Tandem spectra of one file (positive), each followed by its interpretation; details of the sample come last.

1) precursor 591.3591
Large, >30%:
89.059 [C4H9O2+] / 133.086 [C6H13O3+] / 177.111 [C8H17O4+]
Medium, 5-30%:
87.043 [C4H7O2+] / 219.110 / 265.170 / 283.180 / 307.118 / 591.354 [C26H55O14+ (precursor)]
Small, <5%:
221.136 / 221.145 / 309.185 / 371.251
Interpretation: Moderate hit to HO-PEG13-OH, OCCOCCOCCOCCOCCOCCOCCOCCOCCOCCOCCOCCOCCO; C26H54O14 as [M+H]+. The formula is firmer than the structure. RT 13.3 min.

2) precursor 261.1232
Large, >30%:
215.119 [C13H15N2O+ loss of CH2O2] / 261.124 [C14H17N2O3+ (precursor)]
Medium, 5-30%:
120.081 [C8H10N+] / 187.124 [C12H15N2+ loss of C2H2O3] / 197.136 / 243.112 [C14H15N2O2+ loss of H2O]
Small, <5%:
68.051 [C4H6N+] / 123.125 / 143.096 / 158.094 / 202.109 / 227.131 / 233.127
Interpretation: C14H17N2O3+; most likely C14H16N2O3 as [M+H]+. No structure assigned. RT 12.6 min.
Ranked candidates for C14H16N2O3 [M+H]+: O=C(NC(Cc1ccccc1)C(=O)O)C1=NCCC1 (in silico): 0.07 | C#CCNCC(=O)NC(Cc1ccccc1)C(=O)O: 0.07 | not listed: 0.86

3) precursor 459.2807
Large, >30%:
89.061 [C4H9O2+] / 133.086 [C6H13O3+] / 177.112 [C8H17O4+] / 459.277 [C20H43O11+ (precursor)]
Medium, 5-30%:
131.072 / 202.109 / 216.122 / 221.138 [C10H21O5+] / 265.162 / 371.219 / 415.258 [C18H39O10+ loss of C2H4O]
Small, <5%:
87.045 [C4H7O2+] / 239.162 / 245.148 / 283.172 / 327.203 [C14H31O8+] / 334.729 / 353.218 [C16H33O8+]
Interpretation: Tentative: decaethylene glycol (C20H42O11, [M+H]+), C(COCCOCCOCCOCCOCCOCCOCCOCCO)OCCO, or a close isomer. RT 12.5 min.

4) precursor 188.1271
Large, >30%:
170.117 [C9H16NO2+ loss of H2O]
Medium, 5-30%:
125.096 [C8H13O+ loss of CH5NO2] / 135.079 [C9H11O+ loss of 2 H2O + NH3] / 142.120 / 152.107 [C9H14NO+ loss of 2 H2O] / 153.090 [C9H13O2+ loss of H2O + NH3] / 188.128 [C9H18NO3+ (precursor)]
Small, <5%:
93.070 / 107.083 / 124.115 / 141.958 / 142.084 / 171.098 / 171.109
Interpretation: C9H18NO3+; most likely C9H17NO3 as [M+H]+. No structure assigned. Class: Fatty Acyls. RT 12.0 min.
Ranked candidates for C9H17NO3 [M+H]+: 8-amino-7-oxononanoic acid, CC(N)C(=O)CCCCCC(=O)O: 0.28 | not listed: 0.72

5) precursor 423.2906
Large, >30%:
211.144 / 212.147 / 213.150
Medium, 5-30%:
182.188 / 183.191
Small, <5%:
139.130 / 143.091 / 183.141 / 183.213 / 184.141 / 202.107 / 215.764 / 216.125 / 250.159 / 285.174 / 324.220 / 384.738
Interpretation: Unassigned. RT 12.7 min.

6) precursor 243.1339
Large, >30%:
197.129 [C10H17N2O2+ loss of CH2O2] / 243.135 [C11H19N2O4+ (precursor)]
Medium, 5-30%:
86.097 [C5H12N+] / 132.102 [C6H14NO2+] / 225.124 [C11H17N2O3+ loss of H2O]
Small, <5%:
84.046 [C4H6NO+] / 85.106 / 129.066 [C5H9N2O2+] / 141.065 [C6H9N2O2+] / 143.093 / 143.962 / 185.131 / 197.037 / 197.066 / 201.063 / 201.178 / 201.995 / 215.061
Interpretation: C11H19N2O4+; most likely C11H18N2O4 as [M+H]+. No structure assigned. Class: Carboxylic acids and derivatives. RT 11.6 min.
Ranked candidates for C11H18N2O4 [M+H]+: 3-(5-butan-2-yl-3,6-dioxopiperazin-2-yl)propanoic acid, CCC(C)C1NC(=O)C(CCC(=O)O)NC1=O: 0.07 | PyroglutamylIsoleucine, CCC(C)C(NC(=O)C1CCC(=O)N1)C(=O)O: 0.06 | Pyroglutamylleucine, CC(C)CC(NC(=O)C1CCC(=O)N1)C(=O)O: 0.05 | not listed: 0.82

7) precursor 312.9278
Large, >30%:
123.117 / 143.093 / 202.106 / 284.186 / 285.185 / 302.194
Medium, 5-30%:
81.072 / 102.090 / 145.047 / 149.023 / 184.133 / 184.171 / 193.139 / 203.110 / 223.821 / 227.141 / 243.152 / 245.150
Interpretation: No confident match or formula. RT 12.2 min.

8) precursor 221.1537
Large, >30%:
165.090 [C10H13O2+ loss of C4H8] / 193.160 [C13H21O+ loss of CO] / 221.155 [C14H21O2+ (precursor)]
Medium, 5-30%:
57.072 / 111.080 [C7H11O+] / 135.118 [C10H15+ loss of C4H6O2] / 137.100 / 161.098 [C11H13O+ loss of C3H8O] / 175.150 [C13H19+ loss of CH2O2] / 206.170
Small, <5%:
107.088 / 121.095 / 121.105 / 153.089 / 153.098 / 203.132 / 203.145 [C14H19O+ loss of H2O] / 203.181
Interpretation: C14H21O2+; most likely C14H20O2 as [M+H]+. No structure assigned. RT 11.1 min.

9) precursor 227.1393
Large, >30%:
227.139 [C11H19N2O3+ (precursor)]
Medium, 5-30%:
181.134 [C10H17N2O+ loss of CH2O2]
Small, <5%:
125.071 [C6H9N2O+] / 135.116 [C10H15+ loss of CH4N2O3] / 139.077 / 149.128 / 153.130 / 167.070 [C9H11O3+ loss of C2H8N2] / 167.114 / 177.125 / 179.121 / 181.104 / 191.108 / 199.144 [C10H19N2O2+ loss of CO] / 209.092 / 209.108 / 209.124 / 209.151
Interpretation: The ion is C11H19N2O3+. RT 12.3 min.

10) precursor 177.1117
Large, >30%:
89.061 [C4H9O2+ loss of C4H8O2]
Medium, 5-30%:
61.031 / 149.044
Small, <5%:
133.015 / 133.049 / 149.024 / 177.114 [C8H17O4+ (precursor)]
Interpretation: The ion is C8H17O4+. RT 12.7 min.

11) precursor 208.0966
Large, >30%:
120.081 [C8H10N+ phenylalanine immonium] / 162.092 [C10H12NO+ loss of CH2O2] / 166.086 [C9H12NO2+ loss of C2H2O] / 208.099 [C11H14NO3+ (precursor)]
Medium, 5-30%:
190.087 [C11H12NO2+ loss of H2O]
Small, <5%:
149.057 / 172.078
Interpretation: Neutral formula C11H13NO3 ([M+H]+); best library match N-acetylphenylalanine, SMILES CC(=O)NC(Cc1ccccc1)C(=O)O. Regioisomers cannot be ruled out by MS2. (Organic acids and derivatives / Carboxylic acids and derivatives). RT 12.8 min.

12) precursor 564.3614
Large, >30%:
89.060 [C4H9O2+] / 133.086 [C6H13O3+] / 177.113 [C8H17O4+] / 547.332 [C24H51O13+ loss of NH3]
Medium, 5-30%:
87.045 [C4H7O2+] / 175.095 [C8H15O4+] / 221.140 [C10H21O5+] / 265.170 / 503.306 [C22H47O12+ loss of C2H7NO] / 503.330 / 564.369
Small, <5%:
131.069 / 131.079 / 283.172 / 309.196 / 327.194 / 371.233 / 459.259
Interpretation: Formula C24H50O13, ion [M+NH4]+. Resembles dodecaethylene glycol (OCCOCCOCCOCCOCCOCCOCCOCCOCCOCCOCCOCCO) but not peak for peak; possibly an isomer. (Organic oxygen compounds > Organooxygen compounds). RT 13.0 min.

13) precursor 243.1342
Large, >30%:
185.128 [C9H17N2O2+ loss of C2H2O2] / 197.129 [C10H17N2O2+ loss of CH2O2] / 225.124 [C11H17N2O3+ loss of H2O]
Medium, 5-30%:
86.096 [C5H12N+] / 183.047 / 193.133 / 197.024 / 201.054 / 225.064 / 243.131
Small, <5%:
71.086 [C5H11+] / 129.061 / 129.068 / 144.101 / 169.135 / 185.054 / 193.145 / 207.112
Interpretation: C11H19N2O4+; most likely C11H18N2O4 as [M+H]+. No structure assigned. Class: Carboxylic acids and derivatives. RT 10.8 min.

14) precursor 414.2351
Large, >30%:
183.148 / 226.118 [C10H16N3O3+] / 286.177 [C13H24N3O4+] / 311.210 / 339.200
Medium, 5-30%:
70.065 [C4H8N+] / 198.124 [C9H16N3O2+] / 211.145 [C11H19N2O2+] / 240.169 [C12H22N3O2+] / 343.202 / 414.229
Small, <5%:
189.128 / 244.129 / 264.001 / 268.170 / 286.142 / 368.240 / 396.242
Interpretation: C18H32N5O6+; most likely C18H31N5O6 as [M+H]+. No structure assigned. Class: Polypeptides. RT 10.2 min.

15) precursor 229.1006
Large, >30%:
181.098 [C9H13N2O2+ loss of CH4S] / 229.101 [C10H17N2O2S+ (precursor)]
Small, <5%:
123.118 / 125.072 / 153.104 / 181.040 / 183.025 / 183.052 / 183.138 / 187.989 / 201.107 / 211.018 / 211.096
Interpretation: C10H17N2O2S+; most likely C10H16N2O2S as [M+H]+. No structure assigned. Class: Carboxylic acids and derivatives. RT 11.5 min.
Ranked candidates for C10H16N2O2S [M+H]+: cyclo(methionylpropyl), CSCCC1NC(=O)C2CCCN2C1=O: 0.47 | not listed: 0.53

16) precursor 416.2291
Large, >30%:
216.124 [C10H18NO4+] / 416.226 [C20H34NO8+ (precursor)]
Medium, 5-30%:
123.118 [C9H15+] / 202.106 / 285.184 [C19H25O2+]
Small, <5%:
143.097 / 159.065 / 176.090 / 241.145 [C13H21O4+] / 284.181 / 298.215
Interpretation: C20H34NO8+; most likely C20H33NO8 as [M+H]+. No structure assigned. RT 13.0 min.
Ranked candidates for C20H33NO8 [M+H]+: COC(=O)CCC(=O)OCCN1C(C)(C)CC(OC(=O)CCC(=O)O)CC1(C)C (in silico): 0.17 | not listed: 0.83

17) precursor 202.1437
Large, >30%:
156.102 [C8H14NO2+ loss of C2H6O] / 184.133 [C10H18NO2+ loss of H2O]
Medium, 5-30%:
86.097 [C5H12N+] / 139.116 / 156.137 / 166.123 [C10H16NO+ loss of 2 H2O] / 184.092 / 202.143 [C10H20NO3+ (precursor)]
Small, <5%:
69.072 / 121.100 / 128.104 / 138.129 [C9H16N+ loss of CH2O2 + H2O] / 145.048 / 156.978 / 160.981 / 167.108 / 167.118 / 185.116
Interpretation: C10H20NO3+; most likely C10H19NO3 as [M+H]+. No structure assigned. RT 13.3 min.
Ranked candidates for C10H19NO3 [M+H]+: 4-amino-5-oxodecanoic acid, CCCCCC(=O)C(N)CCC(=O)O: 0.24 | 8(S)-Amino-2(R)-methyl-7-oxononanoic acid, CC(N)C(=O)CCCCC(C)C(=O)O: 0.04 | not listed: 0.72

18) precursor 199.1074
Large, >30%:
199.108 [C9H15N2O3+ (precursor)]
Medium, 5-30%:
111.116 [C8H15+ loss of CN2O3] / 153.102 [C8H13N2O+ loss of CH2O2] / 181.097 [C9H13N2O2+ loss of H2O]
Small, <5%:
69.071 / 70.066 [C4H8N+] / 71.051 / 111.042 / 121.077 [C7H9N2+ loss of C2H6O3] / 125.072 [C6H9N2O+ loss of C3H6O2] / 135.091 [C8H11N2+ loss of CH2O2 + H2O] / 136.931 / 157.061 [C6H9N2O3+ loss of C3H6] / 157.974 / 163.088 [C9H11N2O+ loss of 2 H2O] / 171.079 / 171.112 [C8H15N2O2+ loss of CO] / 181.038
Interpretation: C9H15N2O3+; most likely C9H14N2O3 as [M+H]+. No structure assigned. RT 1.2 min.

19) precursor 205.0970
Large, >30%:
205.098 [C11H13N2O2+ (precursor)]
Medium, 5-30%:
120.081 [C8H10N+ loss of C3H3NO2] / 177.101 [C10H13N2O+ loss of CO]
Small, <5%:
130.065 / 131.048 [C9H7O+ loss of C2H6N2O] / 132.081 [C9H10N+ loss of C2H3NO2] / 148.073 / 149.022 / 160.076 [C10H10NO+ loss of CH3NO]
Interpretation: C11H13N2O2+; most likely C11H12N2O2 as [M+H]+. No structure assigned. Class: Carboxylic acids and derivatives. RT 10.7 min.
Ranked candidates for C11H12N2O2 [M+H]+: O=C1CNC(=O)C(Cc2ccccc2)N1: 0.08 | N-(2-oxo-4-phenylpyrrolidin-3-yl)formamide, O=CNC1C(=O)NCC1c1ccccc1: 0.03 | not listed: 0.89

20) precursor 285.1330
Large, >30%:
69.036 / 121.064 [C8H9O+] / 129.055 [C6H9O3+] / 147.065 [C6H11O4+] / 165.076 [C6H13O5+]
Medium, 5-30%:
83.050 [C5H7O+] / 85.030 [C4H5O2+] / 87.045 [C4H7O2+] / 103.038 [C4H7O3+] / 111.045 [C6H7O2+] / 202.107 / 267.122 [C14H19O5+ loss of H2O] / 267.139
Small, <5%:
61.030 / 93.070 / 99.044 [C5H7O2+] / 124.117 / 267.107
Interpretation: C14H21O6+; most likely C14H20O6 as [M+H]+. No structure assigned. RT 12.6 min.

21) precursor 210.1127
Large, >30%:
192.103 [C11H14NO2+ loss of H2O] / 210.113 [C11H16NO3+ (precursor)]
Medium, 5-30%:
164.107 [C10H14NO+ loss of CH2O2]
Small, <5%:
108.041 / 122.059 [C7H8NO+ loss of C4H8O2] / 182.120
Interpretation: C11H16NO3+; most likely C11H15NO3 as [M+H]+. No structure assigned. RT 13.0 min.

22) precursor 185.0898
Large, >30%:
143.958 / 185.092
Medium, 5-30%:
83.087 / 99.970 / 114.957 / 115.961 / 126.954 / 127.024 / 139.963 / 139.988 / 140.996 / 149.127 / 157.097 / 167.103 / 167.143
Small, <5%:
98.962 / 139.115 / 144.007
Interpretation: Unassigned. RT 9.0 min.

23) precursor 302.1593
Large, >30%:
129.054 [C6H9O3+] / 147.064 / 165.075 [C6H13O5+] / 285.141
Medium, 5-30%:
69.033 [C4H5O+] / 111.046 / 121.068 / 123.122 / 202.105 / 284.128 / 284.157
Small, <5%:
61.029 / 81.036 / 85.027 [C4H5O2+] / 102.092 / 141.099 / 145.049 [C6H9O4+] / 261.131
Interpretation: The ion is C14H24NO6+. This ion alone may not settle the call. RT 12.6 min.

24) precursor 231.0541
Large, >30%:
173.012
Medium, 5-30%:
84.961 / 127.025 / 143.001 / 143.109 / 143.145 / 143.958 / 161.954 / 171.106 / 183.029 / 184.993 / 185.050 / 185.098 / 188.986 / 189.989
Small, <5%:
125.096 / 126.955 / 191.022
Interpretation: Unknown. RT 6.5 min.

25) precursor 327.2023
Large, >30%:
133.085 [C6H13O3+ from *CCOCCOCCO] / 327.201 [C14H31O8+ (precursor)]
Medium, 5-30%:
89.060 [C4H9O2+ from *CCOCCO] / 177.113 [C8H17O4+ from *CCOCCOCCOCCO] / 221.137 / 239.147 / 281.058 / 283.177 [C12H27O7+ loss of C2H4O]
Small, <5%:
98.985 / 195.119 / 251.001 / 265.167 [C12H25O6+ from *CCOCCOCCOCCOCCOCCO] / 281.092 / 283.080 / 309.061 / 309.178 / 309.194 / 313.050
Interpretation: [M+H]+ of C14H30O8: heptaethylene glycol, OCCOCCOCCOCCOCCOCCOCCO. Class: Organooxygen compounds. RT 11.5 min.
Ranked candidates for C14H30O8 [M+H]+: heptaethylene glycol, OCCOCCOCCOCCOCCOCCOCCO: 0.93 | not listed: 0.07

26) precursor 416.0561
Large, >30%:
155.082 / 261.981 / 323.952 / 356.030 / 398.048 [C16H9FN7O3S+ loss of H2O]
Medium, 5-30%:
173.096 / 239.033 / 239.043 / 240.041 / 243.969 / 254.040 / 272.012 / 288.144 / 313.046 / 314.041 / 328.081 / 340.031 [C15H7FN5O2S+ loss of CH4N2O2] / 370.091
Interpretation: Level 4: C16H10FN7O4S | [M+H]+. RT 2.3 min.

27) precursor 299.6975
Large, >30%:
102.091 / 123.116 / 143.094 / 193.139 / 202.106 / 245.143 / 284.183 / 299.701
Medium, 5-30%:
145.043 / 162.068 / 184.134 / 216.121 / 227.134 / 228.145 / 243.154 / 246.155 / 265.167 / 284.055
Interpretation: No confident match or formula. RT 12.0 min.

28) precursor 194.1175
Large, >30%:
121.065 [C8H9O+ loss of C3H7NO] / 194.118 [C11H16NO2+ (precursor)]
Medium, 5-30%:
152.106 [C9H14NO+ loss of C2H2O]
Small, <5%:
159.084 / 176.073
Interpretation: C11H16NO2+; most likely C11H15NO2 as [M+H]+. No structure assigned. RT 12.9 min.
Ranked candidates for C11H15NO2 [M+H]+: N-[2-(4-hydroxyphenyl)ethyl]-N-methylacetamide, CC(=O)N(C)CCc1ccc(O)cc1: 0.36 | not listed: 0.64

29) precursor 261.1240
Large, >30%:
261.124 [C14H17N2O3+ (precursor)]
Medium, 5-30%:
120.081 [C8H10N+] / 187.123 [C12H15N2+ loss of C2H2O3] / 215.119 [C13H15N2O+ loss of CH2O2] / 233.130 [C13H17N2O2+ loss of CO]
Small, <5%:
68.051 / 86.061 [C4H8NO+] / 160.113 / 170.096 [C12H12N+ loss of C2H5NO3] / 243.115
Interpretation: The ion is C14H17N2O3+. Class: Carboxylic acids and derivatives. RT 11.8 min.

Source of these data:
Sample origin: Aspergillus sydowii
Instrument: TripleTOF 5600
This injection: material: culture supernatant; time: 4 days; strain: EXF-12860; treatment: 1 M NaCl (optimal); method: TripleTOF 5600+ positive, Phenyl-Hexyl nanoLC
Study: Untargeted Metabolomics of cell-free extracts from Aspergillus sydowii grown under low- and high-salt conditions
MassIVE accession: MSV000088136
